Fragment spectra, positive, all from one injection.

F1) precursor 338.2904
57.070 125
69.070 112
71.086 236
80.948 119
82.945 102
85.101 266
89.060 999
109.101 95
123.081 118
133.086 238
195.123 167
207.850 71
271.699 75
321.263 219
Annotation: Likely formula C17H36O5 ([M+NH4]+, ion C17H40NO5+). Class: Organooxygen compounds. Estimated probability 0.95. Eluted at 5.1 min.
Possible structures for C17H36O5 [M+NH4]+ (probability): 2-[2-[2-(2-nonoxyethoxy)ethoxy]ethoxy]ethanol, CCCCCCCCCOCCOCCOCCOCCO: 0.29; 2-[2-[2-[2-(7-methyloctoxy)ethoxy]ethoxy]ethoxy]ethanol, CC(C)CCCCCCOCCOCCOCCOCCO: 0.18; 2-[2-[2-[2-(6-methyloctoxy)ethoxy]ethoxy]ethoxy]ethanol, CCC(C)CCCCCOCCOCCOCCOCCO: 0.09; other: 0.44
Fragment ions: 321.263 C17H37O5+ (NH3 lost); 195.123 C8H19O5+; 123.081 C8H11O+; 109.101 C8H13+; 85.101 C6H13+; 71.086 C5H11+; 69.070 C5H9+; 57.070 C4H9+

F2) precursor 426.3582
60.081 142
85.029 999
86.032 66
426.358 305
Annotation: Composition C25H48NO4+; not identified further. Class: Fatty Acyls. Estimated probability 1.00. Eluted at 5.4 min.
Fragment ions: 426.358 C25H48NO4+ precursor; 85.029 C4H5O2+; 60.081 C3H10N+

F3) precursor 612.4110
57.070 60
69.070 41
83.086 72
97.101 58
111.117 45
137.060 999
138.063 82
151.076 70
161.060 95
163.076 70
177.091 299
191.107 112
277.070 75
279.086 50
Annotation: Likely formula C33H54O9 ([M+NH4]+, ion C33H58NO9+). Class: Prenol lipids. Estimated probability 0.93. Eluted at 5.7 min.
Fragment ions: 279.086 C14H15O6+; 277.070 C14H13O6+; 191.107 C12H15O2+; 177.091 C11H13O2+; 163.076 C10H11O2+; 161.060 C10H9O2+; 151.076 C9H11O2+; 137.060 C8H9O2+; 111.117 C8H15+; 97.101 C7H13+; 83.086 C6H11+; 69.070 C5H9+; 57.070 C4H9+

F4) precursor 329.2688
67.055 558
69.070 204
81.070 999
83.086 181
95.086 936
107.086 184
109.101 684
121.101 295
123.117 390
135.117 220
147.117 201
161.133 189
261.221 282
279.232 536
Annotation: Likely formula C19H36O4 ([M+H]+, ion C19H37O4+). Estimated probability 0.86. Eluted at 5.3 min.
Fragment ions: 279.232 C18H31O2+ (CH6O2 lost); 261.221 C18H29O+ (CH8O3 lost); 161.133 C12H17+; 147.117 C11H15+; 135.117 C10H15+; 123.117 C9H15+; 121.101 C9H13+; 109.101 C8H13+; 107.086 C8H11+; 95.086 C7H11+; 83.086 C6H11+; 81.070 C6H9+; 69.070 C5H9+; 67.055 C5H7+

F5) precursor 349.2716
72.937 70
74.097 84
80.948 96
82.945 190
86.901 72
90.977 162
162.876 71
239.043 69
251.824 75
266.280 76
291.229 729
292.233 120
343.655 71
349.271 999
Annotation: Not annotated. Eluted at 5.5 min.

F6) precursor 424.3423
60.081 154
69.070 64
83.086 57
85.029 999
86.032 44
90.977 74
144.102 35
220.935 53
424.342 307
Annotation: Composition C25H46NO4+; not identified further. Class: Fatty Acyls. Estimated probability 1.00. Eluted at 5.2 min.
Fragment ions: 424.342 C25H46NO4+ precursor; 85.029 C4H5O2+; 83.086 C6H11+; 69.070 C5H9+; 60.081 C3H10N+

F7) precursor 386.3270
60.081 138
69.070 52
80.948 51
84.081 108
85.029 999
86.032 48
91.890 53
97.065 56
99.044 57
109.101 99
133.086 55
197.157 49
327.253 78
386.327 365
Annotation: Fragments are those of a acylcarnitine. Mass fits CAR 15:0, C22H43NO4, as [M+H]+. The spectrum gives chain length, not branching or attachment site. Eluted at 5.1 min.
Fragment ions: 386.327 C22H44NO4+ precursor; 327.253 C19H35O4+ (C3H9N lost); 109.101 C8H13+; 99.044 C5H7O2+; 97.065 C6H9O+; 85.029 C4H5O2+; 84.081 C5H10N+; 69.070 C5H9+; 60.081 C3H10N+

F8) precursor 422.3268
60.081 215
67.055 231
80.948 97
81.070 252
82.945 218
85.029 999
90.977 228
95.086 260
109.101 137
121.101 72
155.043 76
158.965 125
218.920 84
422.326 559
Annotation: Composition C25H44NO4+; not identified further. Class: Fatty Acyls. Estimated probability 1.00. Eluted at 5.0 min.
Fragment ions: 422.326 C25H44NO4+ precursor; 121.101 C9H13+; 109.101 C8H13+; 95.086 C7H11+; 85.029 C4H5O2+; 81.070 C6H9+; 67.055 C5H7+; 60.081 C3H10N+

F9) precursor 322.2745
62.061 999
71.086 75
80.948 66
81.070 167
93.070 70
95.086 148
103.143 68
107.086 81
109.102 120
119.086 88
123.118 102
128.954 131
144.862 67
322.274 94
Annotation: NAE 18:3, C20H35NO2, [M+H]+; N-acylethanolamine by its class-specific fragments. Eluted at 5.6 min.
Fragment ions: 322.274 C20H36NO2+ precursor; 123.118 C9H15+; 119.086 C9H11+; 109.102 C8H13+; 107.086 C8H11+; 95.086 C7H11+; 93.070 C7H9+; 81.070 C6H9+; 71.086 C5H11+; 62.061 C2H8NO+

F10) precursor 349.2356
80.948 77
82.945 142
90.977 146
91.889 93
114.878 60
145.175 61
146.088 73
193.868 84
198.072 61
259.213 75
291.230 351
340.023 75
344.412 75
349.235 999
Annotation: No confident match or formula. Eluted at 5.6 min.

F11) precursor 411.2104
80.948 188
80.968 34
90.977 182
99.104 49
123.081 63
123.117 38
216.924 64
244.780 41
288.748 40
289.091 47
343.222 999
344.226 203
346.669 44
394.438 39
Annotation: No confident match or formula. Eluted at 5.5 min.

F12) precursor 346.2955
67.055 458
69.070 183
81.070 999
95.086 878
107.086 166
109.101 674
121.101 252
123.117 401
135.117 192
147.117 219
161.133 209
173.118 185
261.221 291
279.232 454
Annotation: Likely formula C19H36O4 ([M+NH4]+, ion C19H40NO4+). Estimated probability 0.94. Eluted at 5.3 min.
Fragment ions: 279.232 C18H31O2+ (CH9NO2 lost); 261.221 C18H29O+ (CH11NO3 lost); 173.118 C9H17O3+; 161.133 C12H17+; 147.117 C11H15+; 135.117 C10H15+; 123.117 C9H15+; 121.101 C9H13+; 109.101 C8H13+; 107.086 C8H11+; 95.086 C7H11+; 81.070 C6H9+; 69.070 C5H9+; 67.055 C5H7+

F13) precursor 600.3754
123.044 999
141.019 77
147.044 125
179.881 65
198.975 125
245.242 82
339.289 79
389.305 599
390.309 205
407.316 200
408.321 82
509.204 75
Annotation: Likely formula C31H50O10 ([M+NH4]+, ion C31H54NO10+). Estimated probability 0.95. Eluted at 5.5 min.
Fragment ions: 407.316 C25H43O4+; 389.305 C25H41O3+; 147.044 C9H7O2+; 141.019 C6H5O4+; 123.044 C7H7O2+

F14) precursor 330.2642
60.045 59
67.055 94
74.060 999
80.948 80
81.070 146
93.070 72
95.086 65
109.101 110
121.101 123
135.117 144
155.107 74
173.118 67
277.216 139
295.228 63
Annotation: Composition C18H36NO4+; not identified further. Estimated probability 1.00. Eluted at 4.9 min.
Fragment ions: 295.228 C18H31O3+ (H2O + NH3 lost); 277.216 C18H29O2+ (2 H2O + NH3 lost); 173.118 C9H17O3+; 155.107 C9H15O2+; 135.117 C10H15+; 121.101 C9H13+; 109.101 C8H13+; 95.086 C7H11+; 93.070 C7H9+; 81.070 C6H9+; 67.055 C5H7+

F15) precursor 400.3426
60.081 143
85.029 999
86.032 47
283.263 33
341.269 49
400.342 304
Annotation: Composition C23H46NO4+; not identified further. Class: Fatty Acyls. Estimated probability 1.00. Eluted at 5.3 min.
Fragment ions: 400.342 C23H46NO4+ precursor; 341.269 C20H37O4+ (C3H9N lost); 85.029 C4H5O2+; 60.081 C3H10N+

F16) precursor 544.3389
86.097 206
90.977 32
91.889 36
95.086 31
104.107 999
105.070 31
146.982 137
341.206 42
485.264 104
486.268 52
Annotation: [M+Na]+ of C26H52NO7P. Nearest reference: LPC 18:1; the fit is partial. Belongs to lysophosphatidylcholine. Eluted at 5.4 min.
Fragment ions: 485.264 C23H43NaO7P+ (C3H9N lost); 146.982 C2H5NaO4P+; 104.107 C5H14NO+; 95.086 C7H11+; 86.097 C5H12N+

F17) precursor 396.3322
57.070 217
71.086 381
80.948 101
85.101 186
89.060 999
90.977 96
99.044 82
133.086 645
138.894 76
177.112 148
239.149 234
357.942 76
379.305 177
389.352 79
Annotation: Likely formula C20H42O6 ([M+NH4]+, ion C20H46NO6+). Class: Organooxygen compounds. Estimated probability 0.95. Eluted at 5.4 min.
Possible structures for C20H42O6 [M+NH4]+ (probability): 2-[2-[2-[2-(2-decoxyethoxy)ethoxy]ethoxy]ethoxy]ethanol, CCCCCCCCCCOCCOCCOCCOCCOCCO: 0.52; CCCCC(C)CCCCOCCOCCOCCOCCOCCO: 0.06; CCCCCCC(C)CCOCCOCCOCCOCCOCCO: 0.05; CC(C)CCCCCCCOCCOCCOCCOCCOCCO: 0.04; CCCCCC(C)CCCOCCOCCOCCOCCOCCO: 0.04; other: 0.29
Fragment ions: 379.305 C20H43O6+ (NH3 lost); 239.149 C10H23O6+; 177.112 C8H17O4+; 133.086 C6H13O3+; 99.044 C5H7O2+; 89.060 C4H9O2+; 85.101 C6H13+; 71.086 C5H11+; 57.070 C4H9+

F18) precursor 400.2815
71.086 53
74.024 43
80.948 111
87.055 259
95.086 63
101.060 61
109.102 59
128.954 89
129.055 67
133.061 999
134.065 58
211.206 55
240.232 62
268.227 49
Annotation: Likely formula C20H37N3O5 ([M+H]+, ion C20H38N3O5+). Class: Carboxylic acids and derivatives. Estimated probability 0.95. Eluted at 5.0 min.
Possible structures for C20H37N3O5 [M+H]+ (probability): CCCCCCCCCCCCCC(=O)NCC(=O)NC(CC(N)=O)C(=O)O: 0.44; CCCCCCCCCCCCCC(=O)NC(CC(N)=O)C(=O)NCC(=O)O (in silico): 0.06; other: 0.50
Fragment ions: 268.227 C16H30NO2+; 240.232 C15H30NO+; 211.206 C14H27O+; 133.061 C4H9N2O3+; 129.055 C6H9O3+; 109.102 C8H13+; 101.060 C5H9O2+; 95.086 C7H11+; 87.055 C3H7N2O+; 74.024 C2H4NO2+; 71.086 C5H11+

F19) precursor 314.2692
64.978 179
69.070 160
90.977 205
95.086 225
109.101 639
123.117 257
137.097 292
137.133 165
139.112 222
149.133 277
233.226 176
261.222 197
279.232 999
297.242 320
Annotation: Composition C18H36NO3+; not identified further. Estimated probability 1.00. Eluted at 5.3 min.
Fragment ions: 297.242 C18H33O3+ (NH3 lost); 279.232 C18H31O2+ (H2O + NH3 lost); 261.222 C18H29O+ (2 H2O + NH3 lost); 233.226 C17H29+ (CH7NO3 lost); 149.133 C11H17+; 139.112 C9H15O+; 137.133 C10H17+; 137.097 C9H13O+; 123.117 C9H15+; 109.101 C8H13+; 95.086 C7H11+; 69.070 C5H9+

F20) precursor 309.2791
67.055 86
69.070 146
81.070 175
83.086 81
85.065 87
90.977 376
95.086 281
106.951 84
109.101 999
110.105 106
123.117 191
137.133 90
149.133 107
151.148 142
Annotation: Composition C20H37O2+; not identified further. Estimated probability 1.00. Eluted at 5.6 min.
Fragment ions: 151.148 C11H19+; 149.133 C11H17+; 137.133 C10H17+; 123.117 C9H15+; 109.101 C8H13+; 95.086 C7H11+; 85.065 C5H9O+; 83.086 C6H11+; 81.070 C6H9+; 69.070 C5H9+; 67.055 C5H7+

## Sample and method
Sample origin: Mus musculus
MS platform: Q Exactive
Material: feces
Treatment: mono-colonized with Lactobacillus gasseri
Data set: Mono-Colonized GF Reporter Mice
Tags: Germ-free, Mouse
